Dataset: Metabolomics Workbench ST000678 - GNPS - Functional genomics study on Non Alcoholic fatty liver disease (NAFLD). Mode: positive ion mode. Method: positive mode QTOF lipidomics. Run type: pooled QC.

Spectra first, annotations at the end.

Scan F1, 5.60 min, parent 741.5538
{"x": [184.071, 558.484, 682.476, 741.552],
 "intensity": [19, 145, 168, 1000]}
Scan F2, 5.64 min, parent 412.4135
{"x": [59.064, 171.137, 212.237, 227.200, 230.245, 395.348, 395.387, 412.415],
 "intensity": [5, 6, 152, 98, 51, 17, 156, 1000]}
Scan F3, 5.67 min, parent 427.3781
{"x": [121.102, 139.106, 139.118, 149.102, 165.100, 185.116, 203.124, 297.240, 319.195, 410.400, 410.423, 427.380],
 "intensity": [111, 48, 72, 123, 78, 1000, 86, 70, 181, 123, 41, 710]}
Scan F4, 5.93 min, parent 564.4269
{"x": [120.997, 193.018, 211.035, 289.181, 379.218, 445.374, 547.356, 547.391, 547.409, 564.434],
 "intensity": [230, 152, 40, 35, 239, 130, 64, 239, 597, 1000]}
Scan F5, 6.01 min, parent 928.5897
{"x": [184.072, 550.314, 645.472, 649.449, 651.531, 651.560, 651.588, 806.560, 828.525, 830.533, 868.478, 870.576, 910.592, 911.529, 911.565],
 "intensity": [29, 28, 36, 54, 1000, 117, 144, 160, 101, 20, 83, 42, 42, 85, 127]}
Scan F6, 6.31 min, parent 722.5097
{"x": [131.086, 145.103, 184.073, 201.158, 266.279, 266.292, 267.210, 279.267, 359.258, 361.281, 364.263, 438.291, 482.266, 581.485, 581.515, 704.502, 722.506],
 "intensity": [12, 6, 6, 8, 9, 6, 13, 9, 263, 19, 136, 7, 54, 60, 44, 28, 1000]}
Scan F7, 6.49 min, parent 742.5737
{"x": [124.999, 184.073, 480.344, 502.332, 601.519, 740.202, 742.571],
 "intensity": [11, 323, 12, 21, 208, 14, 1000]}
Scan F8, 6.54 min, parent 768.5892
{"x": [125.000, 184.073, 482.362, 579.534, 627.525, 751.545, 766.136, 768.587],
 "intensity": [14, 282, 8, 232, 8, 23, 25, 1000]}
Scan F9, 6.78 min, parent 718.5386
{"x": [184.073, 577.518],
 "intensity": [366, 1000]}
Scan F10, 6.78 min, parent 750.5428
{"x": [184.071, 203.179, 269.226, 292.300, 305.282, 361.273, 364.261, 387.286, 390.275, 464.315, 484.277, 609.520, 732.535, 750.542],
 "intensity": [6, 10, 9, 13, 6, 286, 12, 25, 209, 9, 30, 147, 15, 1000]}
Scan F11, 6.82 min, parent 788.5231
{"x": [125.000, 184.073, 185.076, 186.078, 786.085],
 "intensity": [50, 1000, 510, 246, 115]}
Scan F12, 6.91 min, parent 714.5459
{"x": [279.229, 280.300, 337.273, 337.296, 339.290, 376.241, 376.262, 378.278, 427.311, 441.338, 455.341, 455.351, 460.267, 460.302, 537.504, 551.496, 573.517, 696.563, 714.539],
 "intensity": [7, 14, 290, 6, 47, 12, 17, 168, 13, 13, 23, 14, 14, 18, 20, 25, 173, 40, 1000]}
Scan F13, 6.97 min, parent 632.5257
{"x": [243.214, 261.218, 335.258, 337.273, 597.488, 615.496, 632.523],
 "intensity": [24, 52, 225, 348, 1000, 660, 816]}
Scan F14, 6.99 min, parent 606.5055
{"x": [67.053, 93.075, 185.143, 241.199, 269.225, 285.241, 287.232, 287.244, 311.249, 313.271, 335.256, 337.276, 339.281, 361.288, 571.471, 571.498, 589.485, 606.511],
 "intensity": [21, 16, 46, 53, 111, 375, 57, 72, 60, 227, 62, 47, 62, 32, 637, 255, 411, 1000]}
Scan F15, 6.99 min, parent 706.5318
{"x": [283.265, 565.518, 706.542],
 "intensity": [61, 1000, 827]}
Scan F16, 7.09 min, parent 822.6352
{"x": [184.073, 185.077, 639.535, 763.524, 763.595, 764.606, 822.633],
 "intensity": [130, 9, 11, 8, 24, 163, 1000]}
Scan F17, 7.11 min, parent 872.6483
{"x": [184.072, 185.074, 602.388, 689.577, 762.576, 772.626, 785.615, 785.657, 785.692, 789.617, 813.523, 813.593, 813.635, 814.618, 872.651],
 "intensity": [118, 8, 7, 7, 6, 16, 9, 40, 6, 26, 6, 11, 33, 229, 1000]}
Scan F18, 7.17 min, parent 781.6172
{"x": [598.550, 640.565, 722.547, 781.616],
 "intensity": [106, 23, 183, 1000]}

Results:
F1 (741.5538): C39H79N2NaO7P+; most likely C39H79N2O7P as [M+Na]+. No structure assigned. Estimated probability 0.96.
Annotated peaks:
  682.476: C36H70NNaO7P+ (loss of C3H9N)
  741.552: C39H79N2NaO7P+ precursor
F2 (412.4135): C26H54NO2+; most likely C26H53NO2 as [M+H]+. No structure assigned.
Annotated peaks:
  212.237: C14H30N+
  227.200: C14H27O2+ (loss of C12H27N)
  395.387: C26H51O2+ (loss of NH3)
  412.415: C26H54NO2+ precursor
Chance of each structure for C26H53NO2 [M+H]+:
  CCCCCCCCCCCCNCCOC(=O)CCCCCCCCCCC (in silico) (0.14)
  none of these (0.86)
F3 (427.3781): Composition C26H51O4+; not identified further. Another ion of the same compound would help confirm this. Estimated probability 0.96.
Annotated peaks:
  185.116: C10H17O3+
  427.380: C26H51O4+ precursor
F4 (564.4269): No annotation.
F5 (928.5897): PI 40:6, C49H83O13P, [M+NH4]+; phosphatidylinositol by its class-specific fragments.
Annotated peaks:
  911.565: C49H84O13P+ (loss of NH3)
F6 (722.5097): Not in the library, but it fragments like PE O-36:5 offset by -2.0157 = -H2. Ion C41H73NO7P+, neutral C41H72NO7P. The scaffold is a hypothesis.
Annotated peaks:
  131.086: C10H11+
  267.210: C20H27+
  279.267: C19H35O+
  359.258: C23H35O3+
  482.266: C25H41NO6P+
  722.506: C41H73NO7P+ precursor
F7 (742.5737): ether phosphatidylcholine; PC O-34:3; C42H80NO7P; [M+H]+.
Annotated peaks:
  184.073: C5H15NO4P+
  502.332: C26H49NO6P+
  601.519: C39H69O4+ (loss of C3H12NO3P)
  742.571: C42H81NO7P+ precursor
F8 (768.5892): Level 3: PC O-36:4 | C44H82NO7P | [M+H]+.
Annotated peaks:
  125.000: C2H6O4P+
  184.073: C5H15NO4P+
  579.534: C37H71O4+ (loss of C7H12NO3P)
  768.587: C44H83NO7P+ precursor
F9 (718.5386): Composition C39H77NO8P+; not identified further. Estimated probability 0.99.
Annotated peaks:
  184.073: C5H15NO4P+
  577.518: C37H69O4+ (loss of C2H8NO4P)
F10 (750.5428): C43H77NO7P+; most likely C43H76NO7P as [M+H]+. No structure assigned. Class: Glycerophospholipids. Estimated probability 0.99.
Annotated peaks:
  292.300: C20H38N+
  361.273: C23H37O3+
  390.275: C20H41NO4P+
  732.535: C43H75NO6P+ (loss of H2O)
  750.542: C43H77NO7P+ precursor
F11 (788.5231): Level 4: C45H75NO8P+.
Annotated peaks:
  125.000: C2H6O4P+
  184.073: C5H15NO4P+
F12 (714.5459): Composition C40H77NO7P+; not identified further. Estimated probability 0.99.
Annotated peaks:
  280.300: C19H38N+
  337.273: C21H37O3+
  339.290: C21H39O3+
  455.351: C23H52O6P+
  537.504: C38H65O+ (loss of C2H12NO6P)
  714.539: C40H77NO7P+ precursor
F13 (632.5257): DG 18:2_18:3, C39H66O5, [M+NH4]+; diacylglycerol by its class-specific fragments.
Annotated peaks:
  335.258: C21H35O3+
  337.273: C21H37O3+
  597.488: C39H65O4+ (loss of H2O + NH3)
  615.496: C39H67O5+ (loss of NH3)
  632.523: C39H70NO5+ precursor
F14 (606.5055): Composition C37H68NO5+; not identified further. Estimated probability 0.98.
Annotated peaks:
  269.225: C20H29+
  285.241: C17H33O3+
  313.271: C19H37O3+
  335.256: C21H35O3+
  571.471: C37H63O4+ (loss of H2O + NH3)
  571.498: C37H65NO3+•
  589.485: C37H65O5+ (loss of NH3)
  606.511: C37H68NO5+ precursor
F15 (706.5318): Composition C38H77NO8P+; not identified further. Estimated probability 0.98.
Annotated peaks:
  565.518: C36H69O4+ (loss of C2H8NO4P)
  706.542: C38H77NO8P+ precursor
F16 (822.6352): Level 3: PC O-40:5 | C48H88NO7P | [M+H]+. Sum composition; the individual chains are not resolved.
Annotated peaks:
  184.073: C5H15NO4P+
  763.595: C46H84O6P+ (loss of C2H5NO)
  764.606: C46H85O6P+•
  822.633: C48H89NO7P+ precursor
F17 (872.6483): Lipid: PC O-44:8 (C52H90NO7P, [M+H]+). Only the total of carbons and double bonds is known.
Annotated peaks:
  184.072: C5H15NO4P+
  772.626: C51H82NO4+ (loss of CH9O3P)
  785.657: C50H90O4P+ (loss of C2HNO3)
  789.617: C48H86O6P+ (loss of C4H5NO)
  813.635: C50H88NO5P+•
  814.618: C50H87O6P+•
  872.651: C52H91NO7P+ precursor
F18 (781.6172): C43H87N2NaO6P+; most likely C43H87N2O6P as [M+Na]+. No structure assigned.
Annotated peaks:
  722.547: C40H78NNaO6P+ (loss of C3H9N)
  781.616: C43H87N2NaO6P+ precursor
